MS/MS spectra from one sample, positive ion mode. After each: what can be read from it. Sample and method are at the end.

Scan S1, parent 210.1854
210.1855 100 C13H24NO+ (precursor)
128.1073 59 C7H14NO+ loss of C6H10
83.0862 17 C6H11+
Result: Ion formula C13H24NO+; adduct and structure open. Estimated probability 1.00. Retention 587 s.

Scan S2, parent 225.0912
197.0964 100 C14H13O+ loss of CO
165.0701 32 C13H9+ loss of C2H4O2
105.0340 31 C7H5O+
225.0913 30 C15H13O2+ (precursor)
Result: Ion formula C15H13O2+; adduct and structure open. Estimated probability 1.00. Retention 588 s.

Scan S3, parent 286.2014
195.1383 100 C12H19O2+ loss of C3H9NO2
269.1750 90 C15H25O4+ loss of NH3
109.1017 8 C8H13+
135.0807 8 C9H11O+
193.1590 8 C13H21O+ loss of C2H7NO3
151.1483 6 C11H19+
149.1327 6 C11H17+
137.0963 6 C9H13O+
139.0754 6 C8H11O2+
237.1488 6 C14H21O3+ loss of CH7NO
191.1434 5 C13H19O+ loss of C2H9NO3
Result: Ion formula C15H28NO4+; adduct and structure open. Estimated probability 1.00. Retention 588 s.

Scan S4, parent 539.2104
539.2103 100 C24H36NaO12+ (precursor)
281.0999 37 C12H18NaO6+
367.1370 23 C16H24NaO8+
195.0632 15 C8H12NaO4+
453.1734 14 C20H30NaO10+ loss of C4H6O2
203.9093 2
493.5271 2
432.2670 2
Result: Ion formula C24H36NaO12+; adduct and structure open. Estimated probability 1.00. Retention 588 s.

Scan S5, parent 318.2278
169.1589 100 C11H21O+
111.1173 16 C8H15+
151.1484 11 C11H19+
95.0861 9 C7H11+
Result: Likely formula C16H28O5 ([M+NH4]+, ion C16H32NO5+). Estimated probability 0.89. Retention 593 s.

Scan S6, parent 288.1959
167.1433 100 C11H19O+
242.1904 33 C17H24N+ loss of CH2O2
260.2011 25 C17H26NO+ loss of CO
185.1537 9 C11H21O2+
125.0964 7 C8H13O+
200.1436 6 C14H18N+ loss of C4H8O2
214.1591 5 C15H20N+ loss of C3H6O2
104.0499 4 C7H6N+
149.1324 4 C11H17+
Result: Ion formula C18H26NO2+; adduct and structure open. Estimated probability 0.99. Retention 594 s.

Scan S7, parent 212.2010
212.2011 100 C13H26NO+ (precursor)
83.0498 35 C5H7O+
130.1593 28 C8H20N+ loss of C5H6O
195.1001 9
109.0653 8 C7H9O+
110.0686 6
91.0550 6 C7H7+
120.0814 5
92.0581 5
119.0689 4
197.1031 4
118.0656 3
156.1382 2 C9H18NO+ loss of C4H8
120.0640 2
119.0608 2
95.0690 2
94.0656 2
182.0963 2
Result: Likely formula C13H25NO ([M+H]+, ion C13H26NO+). Estimated probability 0.98. Retention 599 s.
Structure candidates for C13H25NO [M+H]+, most likely first: CCCCCCCCNC(=O)C=C(C)C (in silico), p=19% | N,N-dibutyl-3-methylbut-2-enamide, CCCCN(CCCC)C(=O)C=C(C)C, p=3% | none of these, p=78%

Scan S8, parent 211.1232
211.1238 100 C14H15N2+ (precursor)
118.0656 39 C8H8N+ loss of C6H7N
109.0653 36
91.0549 36 C7H7+
194.0968 34 C14H12N+ loss of NH3
196.0999 26 C13H12N2+•
119.0608 18 C7H7N2+ loss of C7H8
94.0658 17 C6H8N+
139.1120 10
105.0702 7 C8H9+
180.0810 6 C13H10N+ loss of CH5N
97.0656 6
106.0657 5 C7H8N+
95.0863 5 C7H11+
193.1594 5
181.0765 4 C12H9N2+ loss of C2H6
195.0922 4 C13H11N2+ loss of CH4
105.0343 4
95.0498 4
85.0291 4
81.0707 3 C6H9+
99.0447 3
Result: Likely formula C14H14N2 ([M+H]+, ion C14H15N2+). Estimated probability 0.93. Retention 600 s.

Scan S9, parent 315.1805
223.1331 100 C13H19O3+ loss of C3H8O3
191.1069 27
163.1120 26 C11H15O+
251.1280 18 C14H19O4+ loss of C2H8O2
283.1542 14 C15H23O5+ loss of CH4O
219.1019 13 C13H15O3+ loss of C3H12O3
135.1171 13 C10H15+
205.1225 10 C13H17O2+
121.1016 6 C9H13+
195.1382 6 C12H19O2+
Result: Likely formula C16H26O6 ([M+H]+, ion C16H27O6+). Estimated probability 0.97. Retention 600 s.

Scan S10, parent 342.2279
279.1964 100 C17H27O3+ loss of CH5NO2
275.1642 59 C17H23O3+ loss of CH9NO2
325.2019 51 C18H29O5+ loss of NH3
293.1756 43 C17H25O4+ loss of CH7NO
311.1865 35 C17H27O5+ loss of CH5N
324.2430 29
229.1582 29 C16H21O+
247.1694 26 C16H23O2+ loss of C2H9NO3
191.1081 22
189.1284 21
223.1342 20 C13H19O3+
255.2105 18
280.2821 18
Result: Likely formula C18H28O5 ([M+NH4]+, ion C18H32NO5+). Estimated probability 0.95. Retention 601 s.

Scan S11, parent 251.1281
149.0233 100 C8H5O3+
215.1791 77
233.1906 48
159.1171 46 C12H15+ loss of C2H4O4
175.1483 42
123.0806 35 C8H11O+
121.1018 27 C9H13+
81.0705 27 C6H9+
163.1116 26 C11H15O+ loss of C3H4O3
145.1003 26
109.1015 25 C8H13+
135.1169 25 C10H15+
93.0705 24 C7H9+
127.1116 24 C8H15O+
133.1015 23 C10H13+
95.0860 20 C7H11+
191.1069 20 C12H15O2+ loss of C2H4O2
107.0862 19 C8H11+
173.1335 19 C13H17+ loss of CH2O4
119.0859 19 C9H11+
233.1545 19
177.0547 18 C10H9O3+ loss of C4H10O
Result: Likely formula C14H18O4 ([M+H]+, ion C14H19O4+). Estimated probability 0.94. Retention 602 s.

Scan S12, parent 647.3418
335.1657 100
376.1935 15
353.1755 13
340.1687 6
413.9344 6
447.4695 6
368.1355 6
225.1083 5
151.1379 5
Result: No annotation. Retention 602 s.

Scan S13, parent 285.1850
85.0655 100 C5H9O+
225.1277 56 C16H17O+ loss of C3H8O
155.0858 13 C12H11+
267.1750 12 C19H23O+ loss of H2O
207.1178 12 C16H15+ loss of C3H10O2
197.1332 5 C15H17+ loss of C4H8O2
Result: Ion formula C19H25O2+; adduct and structure open. Estimated probability 1.00. Retention 604 s.

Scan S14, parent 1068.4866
155.0704 100 C8H11O3+
241.1071 18 C12H17O5+
345.1552 13 C16H25O8+
259.1179 13 C12H19O6+
173.0815 9 C8H13O4+
87.0447 8 C4H7O2+
431.1904 8 C20H31O10+
327.1443 7 C16H23O7+
Result: Likely formula C48H74O25 ([M+NH4]+, ion C48H78NO25+). Estimated probability 0.90. Retention 605 s.
Structure candidates for C48H74O25 [M+NH4]+, most likely first: CC(O)CC(=O)OC(C)CC(=O)OC(C)CC(=O)OC(C)CC(=O)OC(C)CC(=O)OC(C)CC(=O)OC(C)CC(=O)OC(C)CC(=O)OC(C)CC(=O)OC(C)CC(=O)OC(C)CC(=O)OC(C)CC(=O)O (in silico), p=21% | none of these, p=79%

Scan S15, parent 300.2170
195.1383 100 C12H19O2+
283.1913 67 C16H27O4+ loss of NH3
265.2163 11
109.1018 10 C8H13+
237.1482 7 C14H21O3+ loss of C2H9NO
151.1487 7 C11H19+
135.0810 7 C9H11O+
193.1595 6 C13H21O+
149.1333 6 C11H17+
137.0960 5 C9H13O+
139.0749 5 C8H11O2+
167.1434 4 C11H19O+
Result: Ion formula C16H30NO4+; adduct and structure open. Estimated probability 1.00. Retention 606 s.

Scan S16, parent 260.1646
111.0446 100 C6H7O2+
94.0658 37 C6H8N+
260.1658 26 C16H22NO2+ (precursor)
204.1023 18 C12H14NO2+ loss of C4H8
186.0916 13 C12H12NO+ loss of C4H10O
146.0604 12 C9H8NO+
113.0603 8 C6H9O2+
178.1234 5 C11H16NO+ loss of C5H6O
158.0970 4 C11H12N+
Result: Ion formula C16H22NO2+; adduct and structure open. Estimated probability 0.99. Retention 606 s.

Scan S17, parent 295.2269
295.2257 100 C18H31O3+ (precursor)
149.1328 77 C11H17+
109.1018 34 C8H13+
277.2165 26 C18H29O2+ loss of H2O
95.0859 21 C7H11+
107.0860 14 C8H11+
137.0963 11 C9H13O+
121.1017 10 C9H13+
93.0707 10 C7H9+
99.0809 10 C6H11O+
83.0862 10 C6H11+
135.1171 9 C10H15+
232.0760 9
201.1641 8 C15H21+ loss of C3H10O3
123.1171 7 C9H15+
135.0805 7 C9H11O+
81.0707 7 C6H9+
219.1744 6 C15H23O+ loss of C3H8O2
109.0653 6 C7H9O+
153.0914 6 C9H13O2+
165.1264 6
125.0975 6
Result: Ion formula C18H31O3+; adduct and structure open. Estimated probability 1.00. Retention 608 s.

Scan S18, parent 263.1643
171.1171 100 C13H15+ loss of C3H8O3
105.0340 23 C7H5O+
139.0756 15 C8H11O2+
199.1120 14 C14H15O+ loss of C2H8O2
189.1278 11 C13H17O+ loss of C3H6O2
181.1015 10 C14H13+ loss of C2H10O3
143.0858 7 C11H11+
217.1228 6 C14H17O2+ loss of C2H6O
93.0705 5 C7H9+
Result: Ion formula C16H23O3+; adduct and structure open. Estimated probability 1.00. Retention 609 s.

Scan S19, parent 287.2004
85.0655 100 C5H9O+
251.1797 39 C19H23+ loss of 2 H2O
209.1328 34 C16H17+ loss of C3H10O2
175.0157 30
211.1483 27 C16H19+ loss of C3H8O2
169.1014 26 C13H13+
269.1902 26 C19H25O+ loss of H2O
225.1639 10 C17H21+ loss of C2H6O2
227.1793 6 C17H23+ loss of C2H4O2
183.1171 5 C14H15+
143.0858 4 C11H11+
185.1328 4 C14H17+
Result: Ion formula C19H27O2+; adduct and structure open. Estimated probability 0.99. Retention 613 s.

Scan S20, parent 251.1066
223.0758 100 C15H11O2+ loss of C2H4
167.0858 88 C13H11+ loss of C4H4O2
195.0809 73 C14H11O+ loss of C3H4O
233.0600 16
179.0859 15 C14H11+ loss of C3H4O2
178.0780 15 C14H10+•
205.0627 9
177.0702 8 C14H9+ loss of C3H6O2
165.0701 8 C13H9+ loss of C4H6O2
152.0622 5
194.0732 5
181.0650 5 C13H9O+ loss of C4H6O
145.0288 4 C9H5O2+
Result: Ion formula C17H15O2+; adduct and structure open. Estimated probability 1.00. Retention 614 s.

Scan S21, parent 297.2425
279.2321 100 C18H31O2+ loss of H2O
109.1017 85 C8H13+
137.0963 41 C9H13O+
149.1327 36 C11H17+
107.0860 33 C8H11+
95.0861 29 C7H11+
297.2414 26 C18H33O3+ (precursor)
163.0756 23
123.1172 21 C9H15+
233.2266 19 C17H29+ loss of CH2O2 + H2O
135.0806 19 C9H11O+
121.1016 18 C9H13+
139.1119 17 C9H15O+
203.1798 16 C15H23+ loss of C3H10O3
261.2216 16 C18H29O+ loss of 2 H2O
243.2111 13 C18H27+ loss of 3 H2O
135.1170 12 C10H15+
137.1326 12 C10H17+
111.0809 12 C7H11O+
111.1172 12 C8H15+
151.1483 11 C11H19+
81.0706 11 C6H9+
Result: Ion formula C18H33O3+; adduct and structure open. Estimated probability 1.00. Retention 614 s.

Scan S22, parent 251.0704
167.0858 100 C13H11+ loss of C3O3
223.0757 97 C15H11O2+ loss of CO
195.0808 88 C14H11O+ loss of C2O2
251.0707 19 C16H11O3+ (precursor)
233.0599 18
178.0781 17 C14H10+•
179.0858 17 C14H11+ loss of C2O3
205.0633 12
177.0699 9 C14H9+ loss of C2H2O3
181.0653 6 C13H9O+ loss of C3H2O2
105.0339 6 C7H5O+
145.0282 6 C9H5O2+
165.0703 5 C13H9+ loss of C3H2O3
194.0732 5
152.0623 5
Result: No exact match. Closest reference: 2',5'-dihydroxychalcone, O=C(C=Cc1ccccc1)c1cc(O)ccc1O ([M+H-H2O]+ 223.0754), shifted by +27.9949 (+CO). Ion formula C16H11O3+. The scaffold is a hypothesis. Retention 615 s.

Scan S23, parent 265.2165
229.1952 100 C17H25+ loss of 2 H2O
265.2172 95 C17H29O2+ (precursor)
159.1171 78
247.2069 59 C17H27O+ loss of H2O
189.1640 51 C14H21+ loss of C3H8O2
173.1328 38
109.1019 29 C8H13+
147.1173 29 C11H15+
107.0861 29 C8H11+
149.1329 28 C11H17+
95.0862 26 C7H11+
133.1012 25 C10H13+
123.1173 24 C9H15+
125.0965 24 C8H13O+
121.1020 21 C9H13+
93.0706 17 C7H9+
105.0707 17 C8H9+
241.9872 16
81.0704 16 C6H9+
141.0913 16 C8H13O2+
203.1807 16 C15H23+ loss of C2H6O2
137.0969 15 C9H13O+
Result: Ion formula C17H29O2+; adduct and structure open. Estimated probability 0.99. Retention 616 s.

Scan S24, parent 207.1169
179.0858 100 C14H11+ loss of C2H4
207.1171 19 C16H15+ (precursor)
178.0779 14 C14H10+•
165.0701 9 C13H9+ loss of C3H6
Result: Ion formula C16H15+; adduct and structure open. Estimated probability 0.99. Retention 617 s.

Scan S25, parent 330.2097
95.0862 100 C7H11+
109.1016 78 C8H13+
173.1179 56 C9H17O3+
156.1753 52 C10H22N+
159.1018 44 C8H15O3+
113.0602 43 C6H9O2+
81.0706 35 C6H9+
131.0710 35 C6H11O3+
281.2112 30 C17H29O3+ loss of H3NS
123.1173 30 C9H15+
295.2271 28
313.1828 25 C17H29O3S+ loss of NH3
85.0656 24 C5H9O+
83.0859 17 C6H11+
137.1332 16 C10H17+
113.0969 15 C7H13O+
323.7046 15
155.1068 14 C9H15O2+
135.1177 14 C10H15+
76.8793 13
121.1014 13 C9H13+
Result: Tentative composition C17H32NO3S+. Estimated probability 0.81. Retention 619 s.

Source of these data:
Source given for the study: environmental samples
Mass spectrometer: Q Exactive
Material: seawater dissolved organic matter
Method: acidic mobile phase
Setting: surface seawater, pier
Study: 2D-DOM I
Accession: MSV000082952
